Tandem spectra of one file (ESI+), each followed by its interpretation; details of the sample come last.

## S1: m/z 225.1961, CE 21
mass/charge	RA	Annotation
225.1961	100	precursor
100.1121	7	C6H14N+ from *NC1CCCCC1
102.1276	5	C6H16N+
88.1121	1	C5H14N+
143.1182	1	C7H15N2O+ from *NC(=O)NC1CCCCC1
126.1276	1	C8H16N+
63.0465	1
151.1049	1
Assignment: Best structure, with high confidence: Dicyclohexylurea, O=C(NC1CCCCC1)NC1CCCCC1 (C13H24N2O, [M+H]+). Likely class: Organic carbonic acids and derivatives. Confidence 0.92. Eluted at 21.7 min.
Ranked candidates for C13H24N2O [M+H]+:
Dicyclohexylurea, O=C(NC1CCCCC1)NC1CCCCC1 92%
other 8%

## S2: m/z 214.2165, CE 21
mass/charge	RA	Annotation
214.2166	100	precursor
154.1590	32	C10H20N+
158.0271	4
141.0004	2
58.0652	2	C3H8N+
155.1698	1
68.9445	1
118.8641	1
120.0237	1
Assignment: Ion C13H28NO+, likely [M+H]+ of C13H27NO; structure open. Confidence 0.93. Eluted at 21.7 min.

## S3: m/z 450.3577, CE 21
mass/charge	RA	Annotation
60.0808	100	C3H10N+
450.3576	14	precursor
391.2847	7	C24H39O4+
149.0233	4	C8H5O3+
Assignment: Composition C27H48NO4+; not identified further. Confidence 0.97. Eluted at 22.1 min.

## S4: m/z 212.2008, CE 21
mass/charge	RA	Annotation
212.2009	100	precursor
152.1433	11	C10H18N+
112.1121	6	C7H14N+
140.1434	4	C9H18N+
72.0807	4	C4H10N+
70.0651	3	C4H8N+
170.1537	2	C10H20NO+
86.0966	2	C5H12N+
84.0808	2	C5H10N+
113.9638	1
154.1589	1	C10H20N+
56.0334	1
141.0160	1
58.0651	1	C3H8N+
Assignment: Composition C13H26NO+; not identified further. Confidence 0.99. Eluted at 21.8 min.

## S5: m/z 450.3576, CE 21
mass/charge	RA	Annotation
60.0808	100	C3H10N+
450.3575	12	precursor
391.2846	5	C24H39O4+
149.0233	4	C8H5O3+
Assignment: Composition C27H48NO4+; not identified further. Confidence 0.97. Eluted at 21.7 min.

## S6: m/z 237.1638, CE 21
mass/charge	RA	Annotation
237.1637	100	precursor
131.0855	39	C10H11+
222.1405	5	C17H18+•
107.0860	2	C8H11+
228.2888	2
113.8710	1
54.9493	1
225.0798	1
53.0440	1
Assignment: Composition C18H21+; not identified further. Confidence 0.99. Eluted at 22.1 min.

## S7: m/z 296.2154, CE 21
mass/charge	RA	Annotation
296.2155	100	precursor
207.1855	43	C13H23N2+
125.1072	22	C7H13N2+
90.9767	6
203.0849	2
Assignment: Best formula C16H29N3S as [M+H]+; not identified further. Eluted at 21.9 min.

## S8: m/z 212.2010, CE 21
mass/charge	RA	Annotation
212.2009	100	precursor
152.1434	11	C10H18N+
112.1120	4	C7H14N+
86.0964	4	C5H12N+
72.0808	4	C4H10N+
140.1434	4	C9H18N+
70.0652	3	C4H8N+
170.1542	2	C10H20NO+
100.1120	2	C6H14N+
58.0651	1	C3H8N+
76.9568	1
Assignment: Composition C13H26NO+; not identified further. Confidence 0.99. Eluted at 21.7 min.

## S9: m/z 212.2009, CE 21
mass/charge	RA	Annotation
212.2009	100	precursor
152.1435	9	C10H18N+
140.1433	8	C9H18N+
72.0807	5	C4H10N+
70.0651	4	C4H8N+
112.1122	3	C7H14N+
86.0965	3	C5H12N+
170.1540	2	C10H20NO+
141.1270	2	C9H17O+
154.1593	2	C10H20N+
76.0925	1
203.9955	1
84.0809	1	C5H10N+
59.0490	1	C3H7O+
114.9659	1
193.9344	1
57.9045	1
Assignment: Composition C13H26NO+; not identified further. Confidence 0.99. Eluted at 22.0 min.

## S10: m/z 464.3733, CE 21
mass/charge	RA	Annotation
74.0964	100	C4H12N+
464.3736	10	precursor
Assignment: Tentative composition C28H50NO4+. Confidence 0.78. Eluted at 21.7 min.

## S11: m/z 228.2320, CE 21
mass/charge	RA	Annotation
228.2321	100	precursor
168.1750	12	C11H22N+
140.1473	3
168.9382	3
Assignment: Composition C14H30NO+; not identified further. Confidence 0.94. Eluted at 22.1 min.

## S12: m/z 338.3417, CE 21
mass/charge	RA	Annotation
338.3417	100	precursor
256.2636	7	C16H34NO+
303.3062	2
321.3149	2	C22H41O+
181.8652	1
Assignment: Composition C22H44NO+; not identified further. Confidence 0.96. Eluted at 22.0 min.
Ranked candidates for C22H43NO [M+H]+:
N-cyclohexylhexadecanamide, CCCCCCCCCCCCCCCC(=O)NC1CCCCC1 14%
other 86%

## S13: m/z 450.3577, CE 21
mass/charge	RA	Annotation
60.0808	100	C3H10N+
450.3573	13	precursor
149.0233	6	C8H5O3+
391.2845	5	C24H39O4+
Assignment: Composition C27H48NO4+; not identified further. Confidence 0.97. Eluted at 22.0 min.

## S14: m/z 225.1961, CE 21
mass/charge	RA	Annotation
225.1961	100	precursor
102.1277	10	C6H16N+
100.1119	6	C6H14N+ from *NC1CCCCC1
88.1120	1	C5H14N+
69.0924	1
54.9732	1
86.0965	1	C5H12N+
173.9825	1
Assignment: Best structure, with high confidence: Dicyclohexylurea, O=C(NC1CCCCC1)NC1CCCCC1 (C13H24N2O, [M+H]+). Likely class: Organic carbonic acids and derivatives. Confidence 0.91. Eluted at 21.8 min.
Ranked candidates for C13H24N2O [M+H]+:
Dicyclohexylurea, O=C(NC1CCCCC1)NC1CCCCC1 91%
other 9%

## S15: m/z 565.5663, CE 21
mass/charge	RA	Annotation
565.5663	100	precursor
89.0596	35
105.0699	34	C8H9+
133.0859	34
310.3107	29	C20H40NO+
327.3370	22	C20H43N2O+
282.2799	20	C18H36NO+
299.3062	18	C18H39N2O+
309.3269	16	C20H41N2+
281.2952	16	C18H37N2+
548.3340	16
177.1123	13
134.0894	8
556.8373	7
87.0441	6	C4H7O2+
221.1383	5
62.9154	4
348.3097	4
208.2073	4
446.6912	4
106.1419	3
429.9934	3
349.6673	3
524.7838	3
Assignment: Ion C36H73N2O2+, likely [M+H]+ of C36H72N2O2; structure open. Confidence 0.92. Eluted at 21.9 min.
Ranked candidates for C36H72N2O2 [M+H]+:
N-[2-(hexadecanoylamino)ethyl]octadecanamide, CCCCCCCCCCCCCCCCCC(=O)NCCNC(=O)CCCCCCCCCCCCCCC 48%
other 52%

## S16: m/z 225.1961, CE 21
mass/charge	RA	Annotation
225.1961	100	precursor
100.1121	8	C6H14N+ from *NC1CCCCC1
102.1278	3	C6H16N+
143.1179	1	C7H15N2O+ from *NC(=O)NC1CCCCC1
Assignment: Best structure, with high confidence: Dicyclohexylurea, O=C(NC1CCCCC1)NC1CCCCC1 (C13H24N2O, [M+H]+). Likely class: Organic carbonic acids and derivatives. Confidence 0.92. Eluted at 22.0 min.
Ranked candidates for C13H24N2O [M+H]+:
Dicyclohexylurea, O=C(NC1CCCCC1)NC1CCCCC1 92%
other 8%

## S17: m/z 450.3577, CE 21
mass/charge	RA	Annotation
60.0808	100	C3H10N+
450.3580	14	precursor
391.2839	6	C24H39O4+
149.0237	3
Assignment: Composition C27H48NO4+; not identified further. Confidence 0.97. Eluted at 21.8 min.

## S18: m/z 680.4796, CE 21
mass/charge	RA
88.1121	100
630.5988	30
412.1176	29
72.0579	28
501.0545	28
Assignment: Composition C42H67NO4P+; not identified further. Another ion of the same compound would help confirm this. Confidence 0.97. Eluted at 21.8 min.

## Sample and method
Organism: Homo sapiens; human cytomegalovirus
Acquired on: Thermo Orbitrap Exploris 240
Study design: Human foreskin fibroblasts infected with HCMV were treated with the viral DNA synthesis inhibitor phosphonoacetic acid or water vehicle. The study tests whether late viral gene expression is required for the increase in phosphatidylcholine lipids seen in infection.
Time: 72 hours post infection
Treatment: HCMV infection with vehicle (water)
Material: cultured primary fibroblast cells
Method: positive mode, reversed phase C18
Strain: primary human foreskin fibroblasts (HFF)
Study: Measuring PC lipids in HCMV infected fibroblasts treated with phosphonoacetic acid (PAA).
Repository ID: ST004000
